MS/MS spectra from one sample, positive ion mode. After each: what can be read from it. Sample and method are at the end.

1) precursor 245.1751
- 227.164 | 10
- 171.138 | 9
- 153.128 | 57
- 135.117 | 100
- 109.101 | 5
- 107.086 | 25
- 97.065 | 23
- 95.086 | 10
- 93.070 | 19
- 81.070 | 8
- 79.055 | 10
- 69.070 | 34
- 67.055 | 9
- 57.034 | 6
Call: C13H25O4+; most likely C13H24O4 as [M+H]+. No structure assigned. Estimated probability 0.71. Elutes at 9.1 min.
Fragment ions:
  57.034 C3H5O+
  67.055 C5H7+
  69.070 C5H9+
  79.055 C6H7+
  81.070 C6H9+
  93.070 C7H9+
  95.086 C7H11+
  97.065 C6H9O+
  107.086 C8H11+
  109.101 C8H13+
  135.117 C10H15+
  153.128 C10H17O+ (loss of C3H8O3)
  171.138 C10H19O2+ (loss of C3H6O2)
  227.164 C13H23O3+ (loss of H2O)

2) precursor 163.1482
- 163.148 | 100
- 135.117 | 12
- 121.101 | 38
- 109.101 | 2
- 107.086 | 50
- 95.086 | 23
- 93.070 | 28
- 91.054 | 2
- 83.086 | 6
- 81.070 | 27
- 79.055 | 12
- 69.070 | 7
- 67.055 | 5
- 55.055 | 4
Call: The ion is C12H19+. Estimated probability 0.99. Elutes at 9.3 min.
Fragment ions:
  55.055 C4H7+
  67.055 C5H7+ (loss of C7H12)
  69.070 C5H9+ (loss of C7H10)
  79.055 C6H7+ (loss of C6H12)
  81.070 C6H9+ (loss of C6H10)
  83.086 C6H11+ (loss of C6H8)
  91.054 C7H7+ (loss of C5H12)
  93.070 C7H9+ (loss of C5H10)
  95.086 C7H11+ (loss of C5H8)
  107.086 C8H11+ (loss of C4H8)
  121.101 C9H13+ (loss of C3H6)
  135.117 C10H15+ (loss of C2H4)
  163.148 C12H19+ (precursor)

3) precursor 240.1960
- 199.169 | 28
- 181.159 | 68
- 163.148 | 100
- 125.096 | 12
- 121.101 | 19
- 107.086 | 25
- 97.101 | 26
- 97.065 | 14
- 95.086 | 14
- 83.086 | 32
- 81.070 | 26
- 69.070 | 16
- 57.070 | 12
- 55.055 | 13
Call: Best ion formula, uncertain: C14H26NO2+. Estimated probability 0.67. Elutes at 9.3 min.
Fragment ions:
  55.055 C4H7+
  57.070 C4H9+
  69.070 C5H9+
  81.070 C6H9+
  83.086 C6H11+
  95.086 C7H11+
  97.065 C6H9O+
  97.101 C7H13+
  107.086 C8H11+
  121.101 C9H13+
  125.096 C8H13O+
  163.148 C12H19+ (loss of C2H7NO2)
  181.159 C12H21O+ (loss of C2H5NO)
  199.169 C12H23O2+ (loss of C2H3N)

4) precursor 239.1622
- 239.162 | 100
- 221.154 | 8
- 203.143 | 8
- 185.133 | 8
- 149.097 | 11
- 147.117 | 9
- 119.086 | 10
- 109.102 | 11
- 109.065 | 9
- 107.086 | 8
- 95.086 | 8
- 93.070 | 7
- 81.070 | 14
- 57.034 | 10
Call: C12H24NaO3+; most likely C12H24O3 as [M+Na]+. No structure assigned. This ion alone may not settle the call. Estimated probability 0.91. Elutes at 9.3 min.
Fragment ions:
  57.034 C3H5O+
  81.070 C6H9+
  93.070 C7H9+
  95.086 C7H11+
  107.086 C8H11+
  109.065 C7H9O+
  109.102 C8H13+
  119.086 C9H11+
  147.117 C11H15+ (loss of CH9NaO3)
  239.162 C12H24NaO3+ (precursor)

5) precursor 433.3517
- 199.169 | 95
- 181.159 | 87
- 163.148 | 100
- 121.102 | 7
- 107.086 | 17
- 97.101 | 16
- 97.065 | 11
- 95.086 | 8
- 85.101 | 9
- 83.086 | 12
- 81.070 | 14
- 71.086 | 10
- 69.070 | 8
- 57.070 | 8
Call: The ion is C24H49O6+. Estimated probability 0.97. Elutes at 9.3 min.
Fragment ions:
  57.070 C4H9+
  69.070 C5H9+
  71.086 C5H11+
  81.070 C6H9+
  83.086 C6H11+
  85.101 C6H13+
  95.086 C7H11+
  97.065 C6H9O+
  97.101 C7H13+
  107.086 C8H11+
  121.102 C9H13+
  163.148 C12H19+
  181.159 C12H21O+
  199.169 C12H23O2+

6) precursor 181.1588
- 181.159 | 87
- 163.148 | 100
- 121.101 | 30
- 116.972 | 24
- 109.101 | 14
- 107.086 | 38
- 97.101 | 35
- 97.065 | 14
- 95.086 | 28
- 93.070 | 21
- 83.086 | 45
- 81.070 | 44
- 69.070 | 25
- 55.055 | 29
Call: The ion is C12H21O+. Estimated probability 1.00. Elutes at 9.3 min.
Fragment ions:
  55.055 C4H7+
  69.070 C5H9+
  81.070 C6H9+
  83.086 C6H11+ (loss of C6H10O)
  93.070 C7H9+ (loss of C5H12O)
  95.086 C7H11+ (loss of C5H10O)
  97.065 C6H9O+ (loss of C6H12)
  97.101 C7H13+ (loss of C5H8O)
  107.086 C8H11+ (loss of C4H10O)
  109.101 C8H13+ (loss of C4H8O)
  121.101 C9H13+ (loss of C3H8O)
  163.148 C12H19+ (loss of H2O)
  181.159 C12H21O+ (precursor)

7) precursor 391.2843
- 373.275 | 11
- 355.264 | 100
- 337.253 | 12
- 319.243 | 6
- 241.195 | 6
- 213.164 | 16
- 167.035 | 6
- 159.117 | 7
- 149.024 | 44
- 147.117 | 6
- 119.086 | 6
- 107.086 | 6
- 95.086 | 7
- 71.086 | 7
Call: The ion is C24H39O4+. Likely class: Steroids and steroid derivatives. Estimated probability 1.00. Elutes at 9.4 min.
Fragment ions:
  71.086 C5H11+
  95.086 C7H11+
  107.086 C8H11+
  119.086 C9H11+
  147.117 C11H15+
  149.024 C8H5O3+
  159.117 C12H15+
  167.035 C8H7O4+
  213.164 C16H21+
  241.195 C18H25+
  319.243 C24H31+ (loss of H8O4)
  337.253 C24H33O+ (loss of 3 H2O)
  355.264 C24H35O2+ (loss of 2 H2O)
  373.275 C24H37O3+ (loss of H2O)

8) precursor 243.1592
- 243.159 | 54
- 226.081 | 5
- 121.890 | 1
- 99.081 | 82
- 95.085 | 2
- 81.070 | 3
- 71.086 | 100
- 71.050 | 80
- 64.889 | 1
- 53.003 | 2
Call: The ion is C13H23O4+. Estimated probability 1.00. Elutes at 9.6 min.
Fragment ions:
  71.050 C4H7O+
  71.086 C5H11+
  99.081 C6H11O+
  243.159 C13H23O4+ (precursor)
Possible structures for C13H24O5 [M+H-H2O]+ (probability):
  0.13 (3-butanoyloxy-2-hydroxypropyl) hexanoate, CCCCCC(=O)OCC(O)COC(=O)CCC
  0.04 (1-butanoyloxy-3-hydroxypropan-2-yl) hexanoate, CCCCCC(=O)OC(CO)COC(=O)CCC (in silico)
  0.83 not listed

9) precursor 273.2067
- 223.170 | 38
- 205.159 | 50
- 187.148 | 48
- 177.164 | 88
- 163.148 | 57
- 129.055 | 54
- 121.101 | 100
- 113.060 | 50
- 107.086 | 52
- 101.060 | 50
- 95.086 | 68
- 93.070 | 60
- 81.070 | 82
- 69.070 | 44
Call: The ion is C15H29O4+. This ion alone may not settle the call. Estimated probability 0.98. Elutes at 9.8 min.
Fragment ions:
  69.070 C5H9+
  81.070 C6H9+
  93.070 C7H9+
  95.086 C7H11+
  101.060 C5H9O2+
  107.086 C8H11+
  113.060 C6H9O2+
  121.101 C9H13+
  129.055 C6H9O3+
  163.148 C12H19+
  177.164 C13H21+ (loss of C2H8O4)
  187.148 C14H19+ (loss of CH10O4)
  205.159 C14H21O+ (loss of CH8O3)
  223.170 C14H23O2+ (loss of CH6O2)

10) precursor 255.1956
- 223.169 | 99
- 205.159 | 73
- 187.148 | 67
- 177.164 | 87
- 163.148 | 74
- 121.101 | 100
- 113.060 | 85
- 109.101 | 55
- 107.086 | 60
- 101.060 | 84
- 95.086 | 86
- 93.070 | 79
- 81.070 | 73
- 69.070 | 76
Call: The ion is C15H27O3+. Estimated probability 1.00. Elutes at 9.8 min.
Fragment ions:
  69.070 C5H9+
  81.070 C6H9+
  93.070 C7H9+
  95.086 C7H11+
  101.060 C5H9O2+
  107.086 C8H11+
  109.101 C8H13+
  113.060 C6H9O2+
  121.101 C9H13+
  163.148 C12H19+ (loss of C3H8O3)
  177.164 C13H21+ (loss of C2H6O3)
  187.148 C14H19+ (loss of CH8O3)
  205.159 C14H21O+ (loss of CH6O2)
  223.169 C14H23O2+ (loss of CH4O)

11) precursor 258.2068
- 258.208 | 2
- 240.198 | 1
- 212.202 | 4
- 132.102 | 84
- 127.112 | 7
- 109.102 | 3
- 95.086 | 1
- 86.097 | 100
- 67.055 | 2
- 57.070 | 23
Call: [M+H]+ of Leu-C8:0 (C14H27NO3); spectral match. CCCCCCCC(=O)NC(CC(C)C)C(=O)O No standard was run, so an isomer is possible. Elutes at 9.9 min.
Fragment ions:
  57.070 C4H9+
  67.055 C5H7+
  86.097 C5H12N+
  109.102 C8H13+
  127.112 C8H15O+
  132.102 C6H14NO2+
  212.202 C13H26NO+ (loss of CH2O2)
  258.208 C14H28NO3+ (precursor)

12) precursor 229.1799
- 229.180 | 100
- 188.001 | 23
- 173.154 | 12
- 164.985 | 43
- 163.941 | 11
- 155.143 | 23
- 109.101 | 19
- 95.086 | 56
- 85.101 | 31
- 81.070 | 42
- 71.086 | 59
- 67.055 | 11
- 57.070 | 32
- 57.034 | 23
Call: Lipid MG 10:0 (C13H26O4, [M+H-H2O]+); chains and positions are not fixed. Estimated probability 0.90. Elutes at 9.9 min.
Fragment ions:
  57.034 C3H5O+
  57.070 C4H9+
  67.055 C5H7+
  71.086 C5H11+
  81.070 C6H9+
  85.101 C6H13+
  95.086 C7H11+
  109.101 C8H13+
  155.143 C10H19O+ (loss of C3H6O2)
  173.154 C10H21O2+ (loss of C3H4O)
  229.180 C13H25O3+ (precursor)

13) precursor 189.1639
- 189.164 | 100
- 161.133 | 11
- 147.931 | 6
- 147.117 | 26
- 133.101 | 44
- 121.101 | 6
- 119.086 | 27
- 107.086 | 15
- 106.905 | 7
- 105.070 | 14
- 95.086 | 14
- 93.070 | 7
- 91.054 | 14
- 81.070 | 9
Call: The ion is C14H21+. Estimated probability 1.00. Elutes at 10.0 min.
Fragment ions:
  81.070 C6H9+
  91.054 C7H7+ (loss of C7H14)
  93.070 C7H9+ (loss of C7H12)
  95.086 C7H11+ (loss of C7H10)
  105.070 C8H9+ (loss of C6H12)
  107.086 C8H11+ (loss of C6H10)
  119.086 C9H11+ (loss of C5H10)
  121.101 C9H13+ (loss of C5H8)
  133.101 C10H13+ (loss of C4H8)
  147.117 C11H15+ (loss of C3H6)
  161.133 C12H17+ (loss of C2H4)
  189.164 C14H21+ (precursor)

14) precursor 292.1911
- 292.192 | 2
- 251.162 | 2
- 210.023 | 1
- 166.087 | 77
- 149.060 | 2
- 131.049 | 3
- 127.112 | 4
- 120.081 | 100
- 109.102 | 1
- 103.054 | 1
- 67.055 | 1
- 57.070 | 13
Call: [M+H]+ of Phe-C8:0 (C17H25NO3); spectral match. CCCCCCCC(=O)NC(Cc1ccccc1)C(=O)O No standard was run, so an isomer is possible. Elutes at 10.1 min.
Fragment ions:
  57.070 C4H9+
  67.055 C5H7+
  103.054 C8H7+
  109.102 C8H13+
  120.081 C8H10N+ phenylalanine immonium
  127.112 C8H15O+
  131.049 C9H7O+
  149.060 C9H9O2+
  166.087 C9H12NO2+
  292.192 C17H26NO3+ (precursor)

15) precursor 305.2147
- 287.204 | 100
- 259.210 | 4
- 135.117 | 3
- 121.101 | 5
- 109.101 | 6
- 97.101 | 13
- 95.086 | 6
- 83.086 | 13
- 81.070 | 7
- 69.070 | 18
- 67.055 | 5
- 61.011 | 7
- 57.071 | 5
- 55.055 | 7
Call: C16H33O3S+; most likely C16H32O3S as [M+H]+. No structure assigned. Estimated probability 0.96. Elutes at 10.1 min.
Fragment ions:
  55.055 C4H7+
  57.071 C4H9+
  61.011 C2H5S+
  67.055 C5H7+
  69.070 C5H9+
  81.070 C6H9+
  83.086 C6H11+
  95.086 C7H11+
  97.101 C7H13+
  109.101 C8H13+
  121.101 C9H13+
  287.204 C16H31O2S+ (loss of H2O)

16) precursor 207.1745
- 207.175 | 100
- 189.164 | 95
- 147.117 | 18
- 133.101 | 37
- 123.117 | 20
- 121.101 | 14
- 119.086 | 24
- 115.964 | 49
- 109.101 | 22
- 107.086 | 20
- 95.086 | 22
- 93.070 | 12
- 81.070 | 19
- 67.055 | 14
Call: The ion is C14H23O+. Estimated probability 1.00. Elutes at 10.2 min.
Fragment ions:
  67.055 C5H7+
  81.070 C6H9+
  93.070 C7H9+
  95.086 C7H11+
  107.086 C8H11+
  109.101 C8H13+ (loss of C6H10O)
  119.086 C9H11+ (loss of C5H12O)
  121.101 C9H13+ (loss of C5H10O)
  123.117 C9H15+ (loss of C5H8O)
  133.101 C10H13+ (loss of C4H10O)
  147.117 C11H15+ (loss of C3H8O)
  189.164 C14H21+ (loss of H2O)
  207.175 C14H23O+ (precursor)

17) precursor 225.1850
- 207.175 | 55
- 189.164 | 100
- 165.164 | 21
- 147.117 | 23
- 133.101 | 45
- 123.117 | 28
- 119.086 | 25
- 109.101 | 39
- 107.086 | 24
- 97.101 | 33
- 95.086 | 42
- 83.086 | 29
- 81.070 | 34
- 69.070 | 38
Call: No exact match. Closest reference: 5-hydroxyculmorin, CC1(C)C(O)CCC2(C)C3C(O)CC2(C)C(O)C31 ([M+H-H2O]+ 237.1849), shifted by -12.0000 (-C). Ion formula C14H25O2+. The formula is firmer than the structure. Elutes at 10.3 min.
Fragment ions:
  69.070 C5H9+
  81.070 C6H9+
  83.086 C6H11+
  95.086 C7H11+
  97.101 C7H13+
  107.086 C8H11+
  109.101 C8H13+
  119.086 C9H11+
  123.117 C9H15+
  147.117 C11H15+ (loss of C3H10O2)
  165.164 C12H21+ (loss of C2H4O2)
  189.164 C14H21+ (loss of 2 H2O)
  207.175 C14H23O+ (loss of H2O)

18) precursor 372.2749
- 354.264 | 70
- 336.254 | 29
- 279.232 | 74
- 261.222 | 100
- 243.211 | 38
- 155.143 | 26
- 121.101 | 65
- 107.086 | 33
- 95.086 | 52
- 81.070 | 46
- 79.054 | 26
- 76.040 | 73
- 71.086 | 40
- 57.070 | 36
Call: C20H38NO5+; most likely C20H37NO5 as [M+H]+. No structure assigned. Likely class: Carboxylic acids and derivatives. Estimated probability 0.98. Elutes at 10.4 min.
Fragment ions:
  57.070 C4H9+
  71.086 C5H11+
  76.040 C2H6NO2+
  79.054 C6H7+
  81.070 C6H9+
  95.086 C7H11+
  107.086 C8H11+
  121.101 C9H13+
  155.143 C10H19O+
  243.211 C18H27+
  261.222 C18H29O+
  279.232 C18H31O2+ (loss of C2H7NO3)
  336.254 C20H34NO3+ (loss of 2 H2O)
  354.264 C20H36NO4+ (loss of H2O)
Possible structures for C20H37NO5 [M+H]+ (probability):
  0.13 CCCCCCCCC(O)C1CCC(CCCCC(=O)NCC(=O)O)O1 (in silico)
  0.87 not listed

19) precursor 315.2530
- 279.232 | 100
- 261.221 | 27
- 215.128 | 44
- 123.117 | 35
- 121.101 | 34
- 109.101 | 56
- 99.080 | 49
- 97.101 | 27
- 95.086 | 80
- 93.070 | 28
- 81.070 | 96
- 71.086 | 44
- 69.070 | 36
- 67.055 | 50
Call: C18H35O4+; most likely C18H34O4 as [M+H]+. No structure assigned. Estimated probability 0.79. Elutes at 10.4 min.
Fragment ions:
  67.055 C5H7+
  69.070 C5H9+
  71.086 C5H11+
  81.070 C6H9+
  93.070 C7H9+
  95.086 C7H11+
  97.101 C7H13+
  99.080 C6H11O+
  109.101 C8H13+
  121.101 C9H13+
  123.117 C9H15+
  215.128 C11H19O4+
  261.221 C18H29O+ (loss of 3 H2O)
  279.232 C18H31O2+ (loss of 2 H2O)
Possible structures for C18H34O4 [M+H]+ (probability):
  0.10 18-hydroxy-(9,10)-epoxy-octadecanoate, O=C(O)CCCCCCCC1OC1CCCCCCCCO
  0.90 not listed

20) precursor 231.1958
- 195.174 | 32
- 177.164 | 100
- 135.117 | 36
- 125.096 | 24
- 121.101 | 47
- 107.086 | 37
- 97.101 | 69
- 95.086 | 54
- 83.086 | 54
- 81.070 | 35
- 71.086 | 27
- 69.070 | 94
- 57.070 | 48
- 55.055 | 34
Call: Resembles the [M+H]+ spectrum of 3-Hydroxydecanoic acid (CCCCCCCC(O)CC(=O)O, m/z 189.1485); the precursor differs by +C3H6. Ion C13H27O3+, neutral C13H26O3. Probably C3H6 more (longer chain); the site is not known. The scaffold is a hypothesis. Elutes at 10.4 min.
Fragment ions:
  55.055 C4H7+
  57.070 C4H9+
  69.070 C5H9+
  71.086 C5H11+
  81.070 C6H9+
  83.086 C6H11+
  95.086 C7H11+
  97.101 C7H13+
  107.086 C8H11+
  121.101 C9H13+
  125.096 C8H13O+
  135.117 C10H15+ (loss of C3H12O3)
  177.164 C13H21+ (loss of 3 H2O)
  195.174 C13H23O+ (loss of 2 H2O)

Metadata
MS platform: Q Exactive
Method: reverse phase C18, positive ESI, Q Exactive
Extract: methanol-water 1:1
Material: Cheese
Dataset: Burger ingredients common human diet
